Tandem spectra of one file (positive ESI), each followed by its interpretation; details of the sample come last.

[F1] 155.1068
(67.0544 21.2) "C5H7+ loss of C4H8O2"
(72.0808 7.9)
(81.0699 30.0) "C6H9+ loss of C3H6O2"
(95.0855 12.1) "C7H11+ loss of C2H4O2"
(109.0649 16.4) "C7H9O+ loss of C2H6O"
(109.1012 100.0) "C8H13+ loss of CH2O2"
(127.0753 12.9) "C7H11O2+ loss of C2H4"
(137.0234 8.9)
(137.0961 17.6) "C9H13O+ loss of H2O"
(155.1063 9.1) "C9H15O2+ precursor"
Likely formula C9H14O2 ([M+H]+, ion C9H15O2+). Confidence 0.86. RT 3.6 min.

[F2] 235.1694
(95.0855 37.2) "C7H11+ loss of C8H12O2"
(119.0856 13.2) "C9H11+ loss of C6H12O2"
(123.1168 25.7) "C9H15+ loss of C6H8O2"
(135.1169 18.4) "C10H15+ loss of C5H8O2"
(159.1169 12.6) "C12H15+ loss of C3H8O2"
(161.1325 100.0) "C12H17+ loss of C3H6O2"
(189.1639 15.4) "C14H21+ loss of CH2O2"
(191.0703 16.7)
(217.0860 15.5)
(235.1695 28.0) "C15H23O2+ precursor"
Composition C15H23O2+; not identified further. Class: Prenol lipids. Confidence 1.00. RT 3.6 min.

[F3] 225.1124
(57.0702 100.0) "C4H9+ loss of C8H8O4"
(58.0735 2.3)
(85.0648 12.4) "C5H9O+ loss of C7H8O3"
(111.0077 4.2) "C5H3O3+ loss of C7H14O"
(141.0547 72.7) "C7H9O3+ loss of C5H8O"
(142.0581 2.7)
(183.0653 4.7) "C9H11O4+ loss of C3H6"
(184.0966 2.7)
(225.1118 7.4) "C12H17O4+ precursor"
Likely formula C12H16O4 ([M+H]+, ion C12H17O4+). Class: Pyrans. Confidence 0.99. RT 4.0 min.
Chance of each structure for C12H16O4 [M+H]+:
  Phomapyrone B, CCC(C)C(=O)Cc1cc(O)c(C)c(=O)o1, p=0.14
  C=C1C(=O)C(C(=O)C(C)CC)=C(O)OC1C, p=0.13
  CC(C)CC(=O)C(C)c1cc(O)cc(=O)o1 (in silico), p=0.08
  something else, p=0.65

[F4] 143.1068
(55.0546 22.2) "C4H7+ loss of C4H8O2"
(71.0492 100.0) "C4H7O+ loss of C4H8O"
(83.0855 18.7) "C6H11+ loss of C2H4O2"
(85.0648 55.0) "C5H9O+ loss of C3H6O"
(88.0393 54.3)
(97.1012 34.7) "C7H13+ loss of CH2O2"
(107.0856 55.4) "C8H11+ loss of 2 H2O"
(125.0234 16.6)
(125.0961 46.9) "C8H13O+ loss of H2O"
(143.1067 23.8) "C8H15O2+ precursor"
Composition C8H15O2+; not identified further. Confidence 0.99. RT 3.6 min.

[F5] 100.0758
(55.0546 33.1) "C4H7+ loss of CH3NO"
(57.0702 31.6) "C4H9+ loss of HNCO"
(58.0290 1.5) "C2H4NO+ loss of C3H6"
(58.0735 0.9)
(69.0336 1.2)
(72.0809 2.1) "C4H10N+ loss of CO"
(82.0652 1.2)
(83.0492 32.7) "C5H7O+ loss of NH3"
(84.0525 1.0)
(100.0757 100.0) "C5H10NO+ precursor"
Composition C5H10NO+; not identified further. Confidence 1.00. RT 3.5 min.

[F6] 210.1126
(120.0808 3.5)
(136.1121 3.1)
(150.0913 47.5) "C9H12NO+ loss of C2H4O2"
(151.0948 2.7)
(151.1118 4.0) "C10H15O+ loss of CHNO2"
(164.1070 100.0) "C10H14NO+ loss of CH2O2"
(165.1104 6.2)
(169.0858 2.7)
(182.1176 14.3) "C10H16NO2+ loss of CO"
(210.1121 2.5) "C11H16NO3+ precursor"
Composition C11H16NO3+; not identified further. Confidence 1.00. RT 3.8 min.

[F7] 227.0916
(72.0809 3.0)
(100.1121 2.3)
(123.0805 4.0)
(165.0548 3.9)
(167.0703 100.0) "C9H11O3+ loss of C2H4O2"
(168.0737 5.3)
(183.0653 17.5) "C9H11O4+ loss of C2H4O"
(199.1805 5.5)
(209.1175 3.6)
(227.0915 51.8) "C11H15O5+ precursor"
Likely formula C11H14O5 ([M+H]+, ion C11H15O5+). Confidence 0.92. RT 3.8 min.

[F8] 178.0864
(95.0492 6.6) "C6H7O+ loss of C4H5NO"
(105.0700 7.8) "C8H9+ loss of C2H3NO2"
(119.0492 14.8) "C8H7O+ loss of C2H5NO"
(132.0809 100.0) "C9H10N+ loss of CH2O2"
(133.0649 7.6) "C9H9O+ loss of CH3NO"
(133.0844 6.2)
(150.0913 12.8) "C9H12NO+ loss of CO"
(160.0757 21.5) "C10H10NO+ loss of H2O"
(161.0597 11.3) "C10H9O2+ loss of NH3"
(178.0863 59.8) "C10H12NO2+ precursor"
Likely formula C10H11NO2 ([M+H]+, ion C10H12NO2+). Confidence 0.74. RT 3.6 min.

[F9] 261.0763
(177.0911 6.9) "C11H13O2+ loss of C3O3"
(187.0754 5.0) "C12H11O2+ loss of C2H2O3"
(191.0704 29.4) "C11H11O3+ loss of C3H2O2"
(205.0862 6.7) "C12H13O3+ loss of C2O2"
(215.0701 12.6) "C13H11O3+ loss of CH2O2"
(217.0859 4.8) "C13H13O3+ loss of CO2"
(233.0809 100.0) "C13H13O4+ loss of CO"
(234.0844 7.4)
(243.0652 9.4) "C14H11O4+ loss of H2O"
(261.0751 48.3) "C14H13O5+ precursor"
Composition C14H13O5+; not identified further. Confidence 1.00. RT 4.0 min.

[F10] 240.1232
(75.0441 16.5) "C3H7O2+ loss of C9H11NO2"
(95.0856 17.2) "C7H11+ loss of C5H7NO4"
(148.1120 14.4) "C10H14N+ loss of C2H4O4"
(163.0728 15.1)
(163.1482 19.5)
(166.1227 54.6) "C10H16NO+ loss of C2H2O3"
(197.0810 14.7) "C10H13O4+ loss of C2H5N"
(198.1126 100.0) "C10H16NO3+ loss of C2H2O"
(199.1158 18.8)
(212.1282 62.9) "C11H18NO3+ loss of CO"
Composition C12H18NO4+; not identified further. Confidence 0.99. RT 3.6 min.

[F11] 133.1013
(55.0546 2.0)
(79.0543 3.0) "C6H7+ loss of C4H6"
(86.0965 2.1)
(91.0542 21.1) "C7H7+ loss of C3H6"
(105.0699 71.5) "C8H9+ loss of C2H4"
(106.0653 1.9)
(106.0733 4.6)
(131.0856 4.5)
(133.1012 100.0) "C10H13+ precursor"
Composition C10H13+; not identified further. Confidence 1.00. RT 3.6 min.

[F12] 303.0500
(232.0368 1.2)
(257.0445 6.1) "C14H9O5+ loss of CH2O2"
(260.0316 17.4) "C13H8O6+•"
(261.0357 1.8)
(273.0394 1.1) "C14H9O6+ loss of CH2O"
(275.0551 4.7) "C14H11O6+ loss of CO"
(285.0396 3.2) "C15H9O6+ loss of H2O"
(288.0265 9.8) "C14H8O7+•"
(289.0298 0.9)
(303.0498 100.0) "C15H11O7+ precursor"
Composition C15H11O7+; not identified further. Confidence 1.00. RT 3.8 min.

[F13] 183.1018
(72.0808 4.6)
(100.0758 4.5)
(111.0441 5.2) "C6H7O2+ loss of C4H8O"
(123.0441 6.3) "C7H7O2+ loss of C3H8O"
(125.0598 11.0) "C7H9O2+ loss of C3H6O"
(139.0754 15.3) "C8H11O2+ loss of C2H4O"
(165.0911 7.6) "C10H13O2+ loss of H2O"
(166.0857 3.7)
(167.0704 8.8) "C9H11O3+ loss of CH4"
(183.1017 100.0) "C10H15O3+ precursor"
Composition C10H15O3+; not identified further. Confidence 1.00. RT 4.1 min.

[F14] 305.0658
(191.0703 25.9) "C11H11O3+ loss of C4H2O4"
(213.0547 31.2) "C13H9O3+ loss of C2H4O4"
(219.0652 100.0) "C12H11O4+ loss of C3H2O3"
(243.0653 20.8) "C14H11O4+ loss of CH2O3"
(245.0445 14.3) "C13H9O5+ loss of C2H4O2"
(261.0759 45.2) "C14H13O5+ loss of CO2"
(263.0551 24.4) "C13H11O6+ loss of C2H2O"
(269.0446 21.2) "C15H9O5+ loss of 2 H2O"
(274.9986 12.5)
(287.0552 7.9) "C15H11O6+ loss of H2O"
Composition C15H13O7+; not identified further. Confidence 1.00. RT 3.6 min.

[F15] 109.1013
(53.0390 5.2) "C4H5+ loss of C4H8"
(55.0546 5.0) "C4H7+ loss of C4H6"
(67.0544 85.7) "C5H7+ loss of C3H6"
(68.0577 3.2)
(79.0542 5.9) "C6H7+ loss of C2H6"
(81.0700 29.3) "C6H9+ loss of C2H4"
(87.0041 34.0)
(96.0093 3.6)
(107.0856 3.9)
(109.1013 100.0) "C8H13+ precursor"
Composition C8H13+; not identified further. Confidence 1.00. RT 3.8 min.

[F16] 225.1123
(113.0597 41.2) "C6H9O2+ loss of C6H8O2"
(139.0755 9.0) "C8H11O2+ loss of C4H6O2"
(163.0728 15.2)
(165.0910 22.1) "C10H13O2+ loss of C2H4O2"
(167.0703 7.8) "C9H11O3+ loss of C3H6O"
(179.1068 16.0) "C11H15O2+ loss of CH2O2"
(183.0654 26.5) "C9H11O4+ loss of C3H6"
(183.1014 9.4) "C10H15O3+ loss of C2H2O"
(207.1017 29.7) "C12H15O3+ loss of H2O"
(225.1119 100.0) "C12H17O4+ precursor"
Composition C12H17O4+; not identified further. Confidence 1.00. RT 3.6 min.

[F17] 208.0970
(55.0546 28.5) "C4H7+ loss of C7H7NO3"
(101.0598 64.7) "C5H9O2+ loss of C6H5NO"
(108.0444 100.0) "C6H6NO+ loss of C5H8O2"
(120.0809 39.2) "C8H10N+ loss of C3H4O3"
(122.0601 34.3) "C7H8NO+ loss of C4H6O2"
(150.0913 22.3) "C9H12NO+ loss of C2H2O2"
(162.0913 23.5) "C10H12NO+ loss of CH2O2"
(177.0884 45.9)
(180.1020 63.0) "C10H14NO2+ loss of CO"
(208.0969 49.4) "C11H14NO3+ precursor"
Composition C11H14NO3+; not identified further. Confidence 0.99. RT 3.9 min.
Chance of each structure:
  5-[2-formyl-5-(hydroxymethyl)pyrrol-1-yl]pentanoic acid, O=Cc1ccc(CO)n1CCCCC(=O)O as [M+H-H2O]+ (in silico), p=0.06
  CC(C)C1C(=O)OCc2ccc(C=O)n21 as [M+H]+, p=0.06
  CC(CC(=O)O)Cn1c(C=O)ccc1CO as [M+H-H2O]+ (in silico), p=0.03
  something else, p=0.85

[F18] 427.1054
(123.0441 37.6) "C7H7O2+"
(123.0804 43.7) "C8H11O+"
(167.0340 47.8) "C8H7O4+"
(169.0496 36.0) "C8H9O4+"
(195.0293 35.9) "C9H7O5+"
(233.0445 56.2) "C12H9O5+ loss of C7H14O4S"
(261.0396 38.6) "C13H9O6+ loss of C6H14O3S"
(273.1124 39.7) "C16H17O4+ loss of C3H6O5S"
(279.0499 39.3) "C13H11O7+ loss of C6H12O2S"
(427.1054 100.0) "C19H23O9S+ precursor"
Composition C19H23O9S+; not identified further. Confidence 0.99. RT 3.6 min.

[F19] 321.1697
(121.1013 34.3) "C9H13+"
(123.0441 43.8) "C7H7O2+ loss of C11H18O3"
(161.0962 24.6) "C11H13O+ loss of C7H12O4"
(163.1118 85.4) "C11H15O+ loss of C7H10O4"
(181.1224 57.5) "C11H17O2+ loss of C7H8O3"
(257.1538 30.2) "C17H21O2+ loss of CH2O2 + H2O"
(267.1382 48.6) "C18H19O2+ loss of 3 H2O"
(285.1487 68.2) "C18H21O3+ loss of 2 H2O"
(303.1592 79.1) "C18H23O4+ loss of H2O"
(321.1693 100.0) "C18H25O5+ precursor"
Likely formula C18H24O5 ([M+H]+, ion C18H25O5+). Confidence 0.96. RT 3.9 min.
Chance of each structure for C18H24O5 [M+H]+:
  CC12CCC3C(CCC4(O)C(O)C(=O)C=CC34O)C1CCC2=O, p=0.04
  Tricycloalternarene L, CC(CCC(=O)O)C1=CCC2(C)OC3=C(CC12)C(=O)CCC3O, p=0.03
  Tricycloalternarene a, CC(CCC(=O)O)C1=CCC2(C)OC3=C(CC12)C(=O)C(O)CC3, p=0.03
  something else, p=0.90

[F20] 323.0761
(191.0703 15.8) "C11H11O3+ loss of C4H4O5"
(213.0547 15.2) "C13H9O3+ loss of C2H6O5"
(219.0652 89.5) "C12H11O4+ loss of C3H4O4"
(243.0652 31.2) "C14H11O4+ loss of CH4O4"
(245.0445 16.7) "C13H9O5+ loss of C2H6O3"
(261.0758 100.0) "C14H13O5+ loss of CH2O3"
(262.0791 8.8)
(263.0551 40.0) "C13H11O6+ loss of C2H4O2"
(269.0445 21.4) "C15H9O5+ loss of 3 H2O"
(305.0655 21.3) "C15H13O7+ loss of H2O"
Likely formula C15H14O8 ([M+H]+, ion C15H15O8+). Confidence 0.99. RT 3.6 min.
Chance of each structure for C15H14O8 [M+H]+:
  COc1cc(O)c(C(=O)O)c(C2=CC(=O)OC2(C)CC(=O)O)c1, p=0.32
  COc1cc(O)c2c(c1)C1(CC(=O)O)OC(=O)CC1(C)OC2=O, p=0.08
  COc1cc(O)c2c(c1)C(=CC(=O)O)C(C)(CC(=O)O)OC2=O, p=0.06
  something else, p=0.54

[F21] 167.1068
(69.0700 19.6) "C5H9+ loss of C5H6O2"
(79.0543 15.3) "C6H7+ loss of C4H8O2"
(81.0700 21.1) "C6H9+ loss of C4H6O2"
(84.9597 18.1)
(93.0700 30.6) "C7H9+ loss of C3H6O2"
(107.0856 37.2) "C8H11+ loss of C2H4O2"
(121.1012 100.0) "C9H13+ loss of CH2O2"
(139.1118 49.6) "C9H15O+ loss of CO"
(149.0962 24.7) "C10H13O+ loss of H2O"
(167.1066 35.5) "C10H15O2+ precursor"
Composition C10H15O2+; not identified further. Confidence 1.00. RT 3.8 min.

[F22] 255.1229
(95.0856 9.5) "C7H11+ loss of C6H8O5"
(121.1013 12.2) "C9H13+ loss of C4H6O5"
(133.1013 11.9) "C10H13+ loss of C3H6O5"
(163.0729 15.3)
(168.0782 54.1) "C9H12O3+•"
(169.0860 18.0) "C9H13O3+ loss of C4H6O2"
(195.1017 100.0) "C11H15O3+ loss of C2H4O2"
(219.1742 9.1)
(237.1124 17.7) "C13H17O4+ loss of H2O"
(255.1229 52.5) "C13H19O5+ precursor"
Likely formula C13H18O5 ([M+H]+, ion C13H19O5+). Confidence 0.99. RT 3.5 min.

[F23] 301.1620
(163.0727 100.0) "C6H7N6+ loss of C5H14O4"
(164.0774 3.3)
(165.0884 6.9) "C6H9N6+ loss of C5H12O4"
(177.0884 13.5)
(195.0995 11.8) "C7H11N6O+ loss of C4H10O3"
(207.0990 5.8) "C8H11N6O+ loss of C3H10O3"
(225.1096 14.5) "C8H13N6O2+ loss of C3H8O2"
(239.1253 7.3) "C9H15N6O2+ loss of C2H6O2"
(255.1231 4.2)
(261.0758 6.1)
Likely formula C11H20N6O4 ([M+H]+, ion C11H21N6O4+). Confidence 0.94. RT 3.6 min.
Chance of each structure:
  COCNc1nc(N(CO)COC)nc(N(CO)COC)n1 as [M+H-H2O]+, p=0.18
  COCNc1nc(NC(C)=O)nc(N(COC)COC)n1 as [M+H]+, p=0.07
  COCN(CO)c1nc(NCO)nc(N(COC)COC)n1 as [M+H-H2O]+, p=0.06
  COCNc1nc(N(C)COC)nc(N(C=O)COC)n1 as [M+H]+, p=0.04
  something else, p=0.65

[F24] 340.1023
(219.0653 45.0) "C12H11O4+ loss of C3H7NO4"
(243.0654 17.0) "C14H11O4+ loss of CH7NO4"
(245.0445 9.2) "C13H9O5+ loss of C2H9NO3"
(261.0759 100.0) "C14H13O5+ loss of CH5NO3"
(262.0793 8.3)
(263.0552 35.8) "C13H11O6+ loss of C2H7NO2"
(269.0446 16.4) "C15H9O5+ loss of H9NO3"
(287.0552 6.2) "C15H11O6+ loss of 2 H2O + NH3"
(305.0656 63.7) "C15H13O7+ loss of H2O + NH3"
(323.0762 10.9) "C15H15O8+ loss of NH3"
Likely formula C15H14O8 ([M+NH4]+, ion C15H18NO8+). Confidence 0.99. RT 3.5 min.
Chance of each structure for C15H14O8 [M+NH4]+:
  COc1cc(O)c(C(=O)O)c(C2=CC(=O)OC2(C)CC(=O)O)c1, p=0.30
  COc1cc(O)c2c(c1)C1(CC(=O)O)OC(=O)CC1(C)OC2=O, p=0.16
  COc1cc(O)c2c(c1)C(=CC(=O)O)C(C)(CC(=O)O)OC2=O, p=0.14
  COc1cc(O)c2c(c1)C1(CC(=O)OC1(C)CC(=O)O)OC2=O, p=0.06
  something else, p=0.34

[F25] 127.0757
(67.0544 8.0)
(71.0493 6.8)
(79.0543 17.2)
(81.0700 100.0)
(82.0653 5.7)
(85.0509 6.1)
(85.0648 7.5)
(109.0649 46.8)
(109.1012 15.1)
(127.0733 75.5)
No confident match or formula. RT 3.7 min.

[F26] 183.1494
(55.0546 2.7)
(57.0702 23.0) "C4H9+ loss of C6H10N2O"
(72.0808 100.0) "C4H10N+ loss of C6H9NO"
(73.0842 3.2)
(83.0492 6.2) "C5H7O+ loss of C5H12N2"
(84.0808 2.1)
(85.0648 2.2)
(100.0757 63.8) "C5H10NO+ loss of C5H9N"
(101.0790 2.6)
(156.1384 13.0) "C9H18NO+ loss of HCN"
Composition C10H19N2O+; not identified further. Confidence 1.00. RT 3.5 min.

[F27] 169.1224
(79.0543 9.9) "C6H7+ loss of C4H10O2"
(81.0699 100.0) "C6H9+ loss of C4H8O2"
(91.0542 8.8) "C7H7+ loss of C3H10O2"
(105.0699 10.8) "C8H9+ loss of C2H8O2"
(107.0855 20.1) "C8H11+ loss of C2H6O2"
(109.0648 68.9) "C7H9O+ loss of C3H8O"
(109.1012 36.8) "C8H13+ loss of C2H4O2"
(133.1012 66.4) "C10H13+ loss of 2 H2O"
(141.0910 40.9) "C8H13O2+ loss of C2H4"
(151.1117 38.9) "C10H15O+ loss of H2O"
Composition C10H17O2+; not identified further. Confidence 1.00. RT 3.6 min.

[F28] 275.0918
(198.0676 5.3)
(201.0911 11.9) "C13H13O2+ loss of C2H2O3"
(211.0754 8.8) "C14H11O2+ loss of CH2O2 + H2O"
(213.0910 5.3) "C14H13O2+ loss of CH2O3"
(229.0860 19.7) "C14H13O3+ loss of CH2O2"
(231.1015 3.9)
(239.0703 17.9) "C15H11O3+ loss of 2 H2O"
(257.0808 100.0) "C15H13O4+ loss of H2O"
(258.0843 8.7)
(275.0914 32.6) "C15H15O5+ precursor"
Composition C15H15O5+; not identified further. Class: Benzopyrans. Confidence 1.00. RT 3.9 min.

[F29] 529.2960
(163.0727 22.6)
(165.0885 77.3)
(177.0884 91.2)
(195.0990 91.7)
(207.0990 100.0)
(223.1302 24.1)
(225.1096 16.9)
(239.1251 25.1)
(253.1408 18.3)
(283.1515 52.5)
Unassigned. RT 3.8 min.

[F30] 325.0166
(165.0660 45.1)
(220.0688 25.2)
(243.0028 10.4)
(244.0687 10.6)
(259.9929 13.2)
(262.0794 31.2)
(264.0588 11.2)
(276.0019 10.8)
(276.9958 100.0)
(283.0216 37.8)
No annotation. RT 3.5 min.

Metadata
Organism or sample type: Alternaria
Instrument: Q Exactive
Sample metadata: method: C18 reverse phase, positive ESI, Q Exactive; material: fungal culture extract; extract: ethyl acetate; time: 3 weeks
Project: Chemical and Genetic Fungal Diversity
Tags: LCMS, ALTERNARIA
